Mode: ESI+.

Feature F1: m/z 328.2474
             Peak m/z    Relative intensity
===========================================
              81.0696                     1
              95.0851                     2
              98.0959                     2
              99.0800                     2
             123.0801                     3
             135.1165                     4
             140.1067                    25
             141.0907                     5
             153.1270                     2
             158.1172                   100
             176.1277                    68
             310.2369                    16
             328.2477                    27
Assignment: Level 3: C18H33NO4 | [M+H]+ | C1(CC(C)C)NC(=O)CCCCCCCC(C)OC(=O)CC1O or isomer. tR 471 s.
Fragment ions: 123.0801 = C8H11O+; 135.1165 = C10H15+; 140.1067 = C8H14NO+; 158.1172 = C8H16NO2+; 176.1277 = C8H18NO3+; 310.2369 = C18H32NO3+ (loss of H2O); 328.2477 = C18H34NO4+ (precursor)

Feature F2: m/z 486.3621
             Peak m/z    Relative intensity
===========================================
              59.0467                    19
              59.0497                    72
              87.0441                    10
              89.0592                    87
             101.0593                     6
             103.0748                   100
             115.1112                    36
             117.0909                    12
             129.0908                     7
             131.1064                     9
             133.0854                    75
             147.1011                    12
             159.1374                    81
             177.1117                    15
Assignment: C23H52NO9+; most likely C23H48O9 as [M+NH4]+. No structure assigned. Likely class: Organooxygen compounds. tR 447 s.
Fragment ions: 59.0497 = C3H7O+; 87.0441 = C4H7O2+; 89.0592 = C4H9O2+; 101.0593 = C5H9O2+; 103.0748 = C5H11O2+; 115.1112 = C7H15O+; 117.0909 = C6H13O2+; 129.0908 = C7H13O2+; 131.1064 = C7H15O2+; 133.0854 = C6H13O3+; 147.1011 = C7H15O3+; 159.1374 = C9H19O2+; 177.1117 = C8H17O4+

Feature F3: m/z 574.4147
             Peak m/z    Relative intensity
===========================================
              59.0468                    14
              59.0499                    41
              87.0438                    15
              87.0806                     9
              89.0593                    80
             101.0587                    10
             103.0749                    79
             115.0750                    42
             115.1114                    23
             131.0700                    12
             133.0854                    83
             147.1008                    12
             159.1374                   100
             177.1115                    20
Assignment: C27H60NO11+; most likely C27H56O11 as [M+NH4]+. No structure assigned. Likely class: Organooxygen compounds. tR 459 s.
Fragment ions: 59.0499 = C3H7O+; 87.0438 = C4H7O2+; 87.0806 = C5H11O+; 89.0593 = C4H9O2+; 101.0587 = C5H9O2+; 103.0749 = C5H11O2+; 115.0750 = C6H11O2+; 115.1114 = C7H15O+; 131.0700 = C6H11O3+; 133.0854 = C6H13O3+; 147.1008 = C7H15O3+; 159.1374 = C9H19O2+; 177.1115 = C8H17O4+

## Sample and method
Source given for the study: environmental samples
Mass spectrometer: LTQ Orbitrap Elite
Sample metadata: setting: coastal air; material: aerosol; site: Imperial Beach; latitude and longitude as deposited: 32.58 N, 117.13 W; method: LC-MS/MS positive mode, LTQ Orbitrap Elite
Project: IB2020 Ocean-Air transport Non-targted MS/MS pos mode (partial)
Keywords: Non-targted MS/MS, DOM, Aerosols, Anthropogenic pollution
